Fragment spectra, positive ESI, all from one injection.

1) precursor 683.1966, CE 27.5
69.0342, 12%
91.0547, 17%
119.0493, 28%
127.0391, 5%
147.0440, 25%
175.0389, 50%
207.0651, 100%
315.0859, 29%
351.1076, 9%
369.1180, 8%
Likely formula C34H34O15 ([M+H]+, ion C34H35O15+).
Peak formulas, by exact mass: m/z 369.1180 C17H21O9+; m/z 351.1076 C17H19O8+; m/z 315.0859 C17H15O6+; m/z 207.0651 C11H11O4+; m/z 175.0389 C10H7O3+; m/z 147.0440 C9H7O2+; m/z 127.0391 C6H7O3+; m/z 119.0493 C8H7O+; m/z 91.0547 C7H7+; m/z 69.0342 C4H5O+

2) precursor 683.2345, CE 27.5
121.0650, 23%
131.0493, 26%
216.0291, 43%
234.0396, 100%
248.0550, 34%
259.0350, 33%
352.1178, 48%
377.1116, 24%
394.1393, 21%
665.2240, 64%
Formula C33H38ClF3N2O8 ([M+H]+), rings plus double bonds: 14. No structure assigned.
Peak formulas, by exact mass: m/z 665.2240 C33H37ClF3N2O7+ (loss of H2O); m/z 248.0550 C12H10NO5+; m/z 234.0396 C11H8NO5+; m/z 216.0291 C11H6NO4+; m/z 131.0493 C9H7O+; m/z 121.0650 C8H9O+

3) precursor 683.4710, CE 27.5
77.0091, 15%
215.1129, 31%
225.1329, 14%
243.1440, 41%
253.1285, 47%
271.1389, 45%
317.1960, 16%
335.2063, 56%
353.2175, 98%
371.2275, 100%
No annotation.

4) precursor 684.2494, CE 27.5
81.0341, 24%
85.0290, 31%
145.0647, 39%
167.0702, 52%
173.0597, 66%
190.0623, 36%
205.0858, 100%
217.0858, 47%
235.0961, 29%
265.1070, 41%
Likely formula C31H38O16 ([M+NH4]+, ion C31H42NO16+).
Ranked candidates for C31H38O16 [M+NH4]+: 21% COc1cc(C2OCC3C(c4cc(OC)c(OC5OC(COC(=O)CC(=O)O)C(O)C(O)C5O)c(OC)c4)OCC23)cc(OC)c1O (in silico); 79% something else
Peak formulas, by exact mass: m/z 265.1070 C14H17O5+; m/z 235.0961 C13H15O4+; m/z 217.0858 C13H13O3+; m/z 205.0858 C12H13O3+; m/z 190.0623 C11H10O3+•; m/z 173.0597 C11H9O2+; m/z 167.0702 C9H11O3+; m/z 145.0647 C10H9O+; m/z 85.0290 C4H5O2+; m/z 81.0341 C5H5O+

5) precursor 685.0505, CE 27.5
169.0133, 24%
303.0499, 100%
Unassigned.

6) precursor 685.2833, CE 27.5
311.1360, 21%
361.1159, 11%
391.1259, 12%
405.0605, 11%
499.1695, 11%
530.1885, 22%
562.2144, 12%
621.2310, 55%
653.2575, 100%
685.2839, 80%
Not annotated.

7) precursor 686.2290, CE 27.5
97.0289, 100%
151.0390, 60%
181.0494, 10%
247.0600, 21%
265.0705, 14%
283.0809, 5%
Likely formula C30H36O17 ([M+NH4]+, ion C30H40NO17+). Class: Tannins.
Ranked candidates for C30H36O17 [M+NH4]+: 12% COc1cc(C(=O)OCC2(O)COC(OC3C(OCCc4ccc(O)cc4)OC(COC(=O)CC(=O)O)C(O)C3O)C2O)ccc1O (in silico); 88% something else
Peak formulas, by exact mass: m/z 283.0809 C13H15O7+; m/z 265.0705 C13H13O6+; m/z 247.0600 C13H11O5+; m/z 181.0494 C9H9O4+; m/z 151.0390 C8H7O3+; m/z 97.0289 C5H5O2+

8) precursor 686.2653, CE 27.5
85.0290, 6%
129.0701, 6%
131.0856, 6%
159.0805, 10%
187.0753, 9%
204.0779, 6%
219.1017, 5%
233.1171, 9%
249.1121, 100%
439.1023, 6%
Likely formula C31H40O16 ([M+NH4]+, ion C31H44NO16+).
Ranked candidates for C31H40O16 [M+NH4]+: 7% COc1cc(C2c3c(cc(OC)c(O)c3OC)CC(CO)C2COC2OC(COC(=O)CC(=O)O)C(O)C(O)C2O)cc(OC)c1O (in silico); 3% COc1cc(C2c3c(cc(OC)c(O)c3OC)CC(COC3OC(COC(=O)CC(=O)O)C(O)C(O)C3O)C2CO)cc(OC)c1O (in silico); 90% something else
Peak formulas, by exact mass: m/z 249.1121 C14H17O4+; m/z 233.1171 C14H17O3+; m/z 219.1017 C13H15O3+; m/z 187.0753 C12H11O2+; m/z 159.0805 C11H11O+; m/z 131.0856 C10H11+; m/z 129.0701 C10H9+; m/z 85.0290 C4H5O2+

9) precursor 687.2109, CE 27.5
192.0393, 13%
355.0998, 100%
Ion formula C28H40NaO18+; adduct and structure open. Class: Organooxygen compounds.
Peak formulas, by exact mass: m/z 355.0998 C14H20NaO9+; m/z 192.0393 C8H9NaO4+•

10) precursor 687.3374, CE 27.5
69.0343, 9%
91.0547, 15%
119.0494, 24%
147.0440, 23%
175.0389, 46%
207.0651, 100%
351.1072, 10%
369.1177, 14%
Ion formula C37H51O12+; adduct and structure open.
Peak formulas, by exact mass: m/z 369.1177 C17H21O9+; m/z 351.1072 C17H19O8+; m/z 207.0651 C11H11O4+; m/z 175.0389 C10H7O3+; m/z 147.0440 C9H7O2+; m/z 119.0494 C8H7O+; m/z 91.0547 C7H7+; m/z 69.0343 C4H5O+

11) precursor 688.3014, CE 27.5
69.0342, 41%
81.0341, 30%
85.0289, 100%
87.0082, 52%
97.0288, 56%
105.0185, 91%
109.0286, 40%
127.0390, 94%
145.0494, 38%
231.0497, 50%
Likely formula C28H46O18 ([M+NH4]+, ion C28H50NO18+).
Peak formulas, by exact mass: m/z 231.0497 C9H11O7+; m/z 145.0494 C6H9O4+; m/z 127.0390 C6H7O3+; m/z 109.0286 C6H5O2+; m/z 105.0185 C3H5O4+; m/z 97.0288 C5H5O2+; m/z 87.0082 C3H3O3+; m/z 85.0289 C4H5O2+; m/z 81.0341 C5H5O+; m/z 69.0342 C4H5O+

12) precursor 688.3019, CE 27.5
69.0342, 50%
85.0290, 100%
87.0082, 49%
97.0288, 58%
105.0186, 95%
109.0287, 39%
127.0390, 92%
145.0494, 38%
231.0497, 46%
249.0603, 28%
Likely formula C28H46O18 ([M+NH4]+, ion C28H50NO18+).
Peak formulas, by exact mass: m/z 249.0603 C9H13O8+; m/z 231.0497 C9H11O7+; m/z 145.0494 C6H9O4+; m/z 127.0390 C6H7O3+; m/z 109.0287 C6H5O2+; m/z 105.0186 C3H5O4+; m/z 97.0288 C5H5O2+; m/z 87.0082 C3H3O3+; m/z 85.0290 C4H5O2+; m/z 69.0342 C4H5O+

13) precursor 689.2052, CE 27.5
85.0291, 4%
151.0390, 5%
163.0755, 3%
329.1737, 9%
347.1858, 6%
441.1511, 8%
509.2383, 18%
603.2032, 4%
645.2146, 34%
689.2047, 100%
Likely formula C31H38O16 ([M+Na]+, ion C31H38NaO16+).
Ranked candidates for C31H38O16 [M+Na]+: 11% COc1cc(C2OCC3C(c4cc(OC)c(OC5OC(COC(=O)CC(=O)O)C(O)C(O)C5O)c(OC)c4)OCC23)cc(OC)c1O (in silico); 89% something else
Peak formulas, by exact mass: m/z 689.2047 precursor; m/z 645.2146 C30H38NaO14+ (loss of CO2); m/z 441.1511 C22H26NaO8+; m/z 347.1858 C20H27O5+; m/z 329.1737 C18H26NaO4+; m/z 163.0755 C10H11O2+; m/z 151.0390 C8H7O3+; m/z 85.0291 C4H5O2+

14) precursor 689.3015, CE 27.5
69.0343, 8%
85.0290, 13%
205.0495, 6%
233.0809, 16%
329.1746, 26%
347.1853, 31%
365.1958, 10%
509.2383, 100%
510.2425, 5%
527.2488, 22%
Likely formula C32H48O16 ([M+H]+, ion C32H49O16+).
Peak formulas, by exact mass: m/z 527.2488 C26H39O11+ (loss of C6H10O5); m/z 509.2383 C26H37O10+ (loss of C6H12O6); m/z 365.1958 C20H29O6+; m/z 347.1853 C20H27O5+; m/z 329.1746 C20H25O4+; m/z 233.0809 C13H13O4+; m/z 205.0495 C11H9O4+; m/z 85.0290 C4H5O2+; m/z 69.0343 C4H5O+

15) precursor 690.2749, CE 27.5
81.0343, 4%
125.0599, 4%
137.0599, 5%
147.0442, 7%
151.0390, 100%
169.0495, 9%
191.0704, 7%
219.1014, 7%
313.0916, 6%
Likely formula C34H40O14 ([M+NH4]+, ion C34H44NO14+).
Ranked candidates for C34H40O14 [M+NH4]+: 9% COc1cc(C(=O)OCC2OC(OCC3c4cc(CCCO)cc(OC)c4OC3c3ccc(O)c(OC)c3)C(O)C(O)C2O)ccc1O (in silico); 8% Saccharumoside A, COc1cc(C(=O)OCC2OC(Oc3ccc(C4Oc5c(OC)cc(CCCO)cc5C4CO)cc3OC)C(O)C(O)C2O)ccc1O; 7% COc1cc(OC2OC(COC(=O)c3ccc(O)c(OC)c3)C(O)C(O)C2O)cc(C2Oc3c(OC)cc(CCCO)cc3C2CO)c1; 76% something else
Peak formulas, by exact mass: m/z 313.0916 C14H17O8+; m/z 219.1014 C13H15O3+; m/z 191.0704 C11H11O3+; m/z 169.0495 C8H9O4+; m/z 151.0390 C8H7O3+; m/z 147.0442 C9H7O2+; m/z 137.0599 C8H9O2+; m/z 125.0599 C7H9O2+; m/z 81.0343 C5H5O+

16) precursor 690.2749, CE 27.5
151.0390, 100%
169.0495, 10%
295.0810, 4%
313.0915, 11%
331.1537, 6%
Likely formula C34H40O14 ([M+NH4]+, ion C34H44NO14+).
Ranked candidates for C34H40O14 [M+NH4]+: 9% COc1cc(C(=O)OCC2OC(OCC3c4cc(CCCO)cc(OC)c4OC3c3ccc(O)c(OC)c3)C(O)C(O)C2O)ccc1O (in silico); 8% Saccharumoside A, COc1cc(C(=O)OCC2OC(Oc3ccc(C4Oc5c(OC)cc(CCCO)cc5C4CO)cc3OC)C(O)C(O)C2O)ccc1O; 7% COc1cc(OC2OC(COC(=O)c3ccc(O)c(OC)c3)C(O)C(O)C2O)cc(C2Oc3c(OC)cc(CCCO)cc3C2CO)c1; 76% something else
Peak formulas, by exact mass: m/z 331.1537 C19H23O5+; m/z 313.0915 C14H17O8+; m/z 295.0810 C14H15O7+; m/z 169.0495 C8H9O4+; m/z 151.0390 C8H7O3+

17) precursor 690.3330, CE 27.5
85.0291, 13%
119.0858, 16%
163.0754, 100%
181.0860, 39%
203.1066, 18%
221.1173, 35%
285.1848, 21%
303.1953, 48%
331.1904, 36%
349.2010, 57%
Likely formula C32H48O15 ([M+NH4]+, ion C32H52NO15+). Class: Prenol lipids.
Ranked candidates for C32H48O15 [M+NH4]+: 10% CC(CO)c1cc2c(c(O)c1OC1OC(CO)C(O)C(O)C1O)C1(C)CCCC(C)(C(=O)OC3OC(CO)C(O)C(O)C3O)C1CC2; 90% something else
Peak formulas, by exact mass: m/z 349.2010 C20H29O5+; m/z 331.1904 C20H27O4+; m/z 303.1953 C19H27O3+; m/z 285.1848 C19H25O2+; m/z 221.1173 C13H17O3+; m/z 203.1066 C13H15O2+; m/z 181.0860 C10H13O3+; m/z 163.0754 C10H11O2+; m/z 119.0858 C9H11+; m/z 85.0291 C4H5O2+

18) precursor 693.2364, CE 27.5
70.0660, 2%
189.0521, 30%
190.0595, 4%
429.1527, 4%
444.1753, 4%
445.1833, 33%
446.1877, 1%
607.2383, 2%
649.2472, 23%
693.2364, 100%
Likely formula C31H42O16 ([M+Na]+, ion C31H42NaO16+).
Ranked candidates for C31H42O16 [M+Na]+: 12% COc1cc(CC(CO)C(CO)Cc2cc(OC)c(OC3OC(COC(=O)CC(=O)O)C(O)C(O)C3O)c(OC)c2)cc(OC)c1O (in silico); 88% something else
Peak formulas, by exact mass: m/z 693.2364 precursor; m/z 649.2472 C30H42NaO14+ (loss of CO2); m/z 445.1833 C22H30NaO8+; m/z 444.1753 C22H29NaO8+•; m/z 429.1527 C21H26NaO8+; m/z 190.0595 C9H11NaO3+•; m/z 189.0521 C9H10NaO3+

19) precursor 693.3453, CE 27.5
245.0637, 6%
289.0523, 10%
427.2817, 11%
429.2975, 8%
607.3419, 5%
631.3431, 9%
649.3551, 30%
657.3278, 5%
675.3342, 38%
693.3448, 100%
Likely formula C34H54O13 ([M+Na]+, ion C34H54NaO13+).
Peak formulas, by exact mass: m/z 693.3448 precursor; m/z 675.3342 C34H52NaO12+ (loss of H2O); m/z 649.3551 C33H54NaO11+ (loss of CO2); m/z 429.2975 C25H42NaO4+; m/z 427.2817 C25H40NaO4+; m/z 245.0637 C8H14NaO7+

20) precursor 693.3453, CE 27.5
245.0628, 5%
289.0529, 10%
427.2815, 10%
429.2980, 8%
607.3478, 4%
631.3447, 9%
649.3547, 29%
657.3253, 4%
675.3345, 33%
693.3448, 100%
Likely formula C34H54O13 ([M+Na]+, ion C34H54NaO13+).
Peak formulas, by exact mass: m/z 693.3448 precursor; m/z 675.3345 C34H52NaO12+ (loss of H2O); m/z 649.3547 C33H54NaO11+ (loss of CO2); m/z 631.3447 C33H52NaO10+ (loss of CH2O3); m/z 429.2980 C25H42NaO4+; m/z 427.2815 C25H40NaO4+; m/z 289.0529 C9H14NaO9+; m/z 245.0628 C8H14NaO7+

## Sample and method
Organism listed for the study: Scutellaria barbata
Acquired on: Q Exactive
Dataset: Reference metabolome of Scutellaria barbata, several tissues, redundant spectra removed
